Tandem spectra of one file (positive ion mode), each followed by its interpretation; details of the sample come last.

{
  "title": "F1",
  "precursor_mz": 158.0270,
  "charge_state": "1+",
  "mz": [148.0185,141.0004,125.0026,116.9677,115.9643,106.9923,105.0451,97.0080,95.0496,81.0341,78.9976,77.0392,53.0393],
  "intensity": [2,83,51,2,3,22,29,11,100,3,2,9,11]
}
Ion formula C6H8NO2S+; adduct and structure open. Class: Benzene and substituted derivatives. Confidence 1.00. RT = 102 s

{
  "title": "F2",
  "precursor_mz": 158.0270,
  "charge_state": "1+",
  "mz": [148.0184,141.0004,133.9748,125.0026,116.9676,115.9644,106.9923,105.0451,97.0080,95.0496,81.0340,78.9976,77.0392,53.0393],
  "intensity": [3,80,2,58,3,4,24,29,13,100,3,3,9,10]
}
Ion formula C6H8NO2S+; adduct and structure open. Class: Benzene and substituted derivatives. Confidence 1.00. RT = 111 s

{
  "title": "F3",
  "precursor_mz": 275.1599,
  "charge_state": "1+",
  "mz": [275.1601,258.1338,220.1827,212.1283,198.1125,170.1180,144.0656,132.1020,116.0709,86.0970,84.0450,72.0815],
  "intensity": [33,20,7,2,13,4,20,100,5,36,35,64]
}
C12H23N2O5+; most likely C12H22N2O5 as [M+H]+. No structure assigned. Class: Carboxylic acids and derivatives. Confidence 0.99. RT = 128 s.
Chance of each structure for C12H22N2O5 [M+H]+: COC(=O)C(N)CCC(=O)NC(C(=O)OC)C(C)C (in silico), p=14% | other, p=86%

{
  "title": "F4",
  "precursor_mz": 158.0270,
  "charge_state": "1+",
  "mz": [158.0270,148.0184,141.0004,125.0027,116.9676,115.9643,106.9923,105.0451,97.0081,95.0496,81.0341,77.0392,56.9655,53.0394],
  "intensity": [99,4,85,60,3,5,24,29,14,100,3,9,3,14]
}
Ion formula C6H8NO2S+; adduct and structure open. Confidence 1.00. RT = 131 s

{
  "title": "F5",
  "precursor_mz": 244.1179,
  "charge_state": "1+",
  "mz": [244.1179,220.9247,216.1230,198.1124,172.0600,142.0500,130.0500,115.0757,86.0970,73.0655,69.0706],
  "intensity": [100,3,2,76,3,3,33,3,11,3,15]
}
Ion formula C11H18NO5+; adduct and structure open. Class: Carboxylic acids and derivatives. Confidence 1.00. RT = 148 s

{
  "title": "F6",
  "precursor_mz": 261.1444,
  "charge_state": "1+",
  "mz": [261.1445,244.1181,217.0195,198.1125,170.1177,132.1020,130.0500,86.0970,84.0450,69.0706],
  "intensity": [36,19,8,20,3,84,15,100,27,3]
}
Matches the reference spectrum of gamma-Glutamylleucine. Formula C11H20N2O5, ion [M+H]+, structure CC(C)CC(NC(=O)CCC(N)C(=O)O)C(=O)O. Regioisomers cannot be ruled out by MS2. (Carboxylic acids and derivatives). RT = 148 s

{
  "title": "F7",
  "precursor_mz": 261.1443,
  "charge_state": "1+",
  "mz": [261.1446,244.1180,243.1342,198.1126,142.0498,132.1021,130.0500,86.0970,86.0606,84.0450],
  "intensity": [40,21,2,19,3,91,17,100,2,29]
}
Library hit: gamma-Glutamylleucine; C11H20N2O5; [M+H]+; C(=O)(O)C(CC(C)C)NC(=O)CCC(N)C(=O)O. No standard was run, so an isomer is possible. Class: Organic acids and derivatives > Carboxylic acids and derivatives. RT = 157 s

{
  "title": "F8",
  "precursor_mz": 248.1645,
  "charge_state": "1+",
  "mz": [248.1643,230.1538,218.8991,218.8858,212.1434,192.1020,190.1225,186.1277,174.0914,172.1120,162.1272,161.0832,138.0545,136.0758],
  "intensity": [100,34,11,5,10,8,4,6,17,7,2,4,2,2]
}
C15H22NO2+; most likely C15H21NO2 as [M+H]+. No structure assigned. Confidence 0.94. RT = 159 s.
Chance of each structure for C15H21NO2 [M+H]+: Cc1cccc(C(=O)C2CC(C)(C)OC2(C)C)n1, p=5% | Cc1ccnc(C(=O)C2CC(C)(C)OC2(C)C)c1, p=5% | other, p=90%

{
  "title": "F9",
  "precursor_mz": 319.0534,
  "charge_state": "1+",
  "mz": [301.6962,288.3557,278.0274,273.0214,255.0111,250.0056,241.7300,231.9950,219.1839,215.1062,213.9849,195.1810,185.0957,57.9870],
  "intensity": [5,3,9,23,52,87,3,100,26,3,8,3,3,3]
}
Unassigned. RT = 167 s

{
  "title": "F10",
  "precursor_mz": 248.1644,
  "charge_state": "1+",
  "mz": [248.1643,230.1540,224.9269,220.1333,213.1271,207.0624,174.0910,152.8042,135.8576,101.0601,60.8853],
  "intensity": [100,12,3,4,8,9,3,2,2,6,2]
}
Ion formula C15H22NO2+; adduct and structure open. Confidence 0.99. RT = 169 s

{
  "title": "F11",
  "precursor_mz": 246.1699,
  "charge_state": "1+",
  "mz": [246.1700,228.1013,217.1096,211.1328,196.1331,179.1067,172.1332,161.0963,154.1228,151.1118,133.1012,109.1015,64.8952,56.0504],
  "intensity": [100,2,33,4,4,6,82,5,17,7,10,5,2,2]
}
Ion formula C12H24NO4+; adduct and structure open. Confidence 0.99. RT = 170 s

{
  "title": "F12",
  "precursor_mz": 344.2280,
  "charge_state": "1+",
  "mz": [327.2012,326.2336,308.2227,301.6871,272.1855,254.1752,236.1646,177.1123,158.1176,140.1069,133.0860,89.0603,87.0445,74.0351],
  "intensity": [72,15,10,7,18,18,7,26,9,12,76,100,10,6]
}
C14H30O8, seen as [M+NH4]+; assigned to heptaethylene glycol, OCCOCCOCCOCCOCCOCCOCCO. Class: Organooxygen compounds. Confidence 0.91. RT = 172 s.
Chance of each structure for C14H30O8 [M+NH4]+: heptaethylene glycol, OCCOCCOCCOCCOCCOCCOCCO, p=91% | other, p=9%

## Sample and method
Study organism: Synechococcus and Environmental
MS platform: Q-Exactive HF
Preparation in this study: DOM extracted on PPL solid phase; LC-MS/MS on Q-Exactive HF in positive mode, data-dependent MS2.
Study design: An interlaboratory comparison of dissolved organic matter (DOM) samples analysed by LC-MS/MS in one lab. Samples include environmental and Synechococcus-derived DOM extracts, with dilution or mixing series, plus blanks and a QC mix.
Run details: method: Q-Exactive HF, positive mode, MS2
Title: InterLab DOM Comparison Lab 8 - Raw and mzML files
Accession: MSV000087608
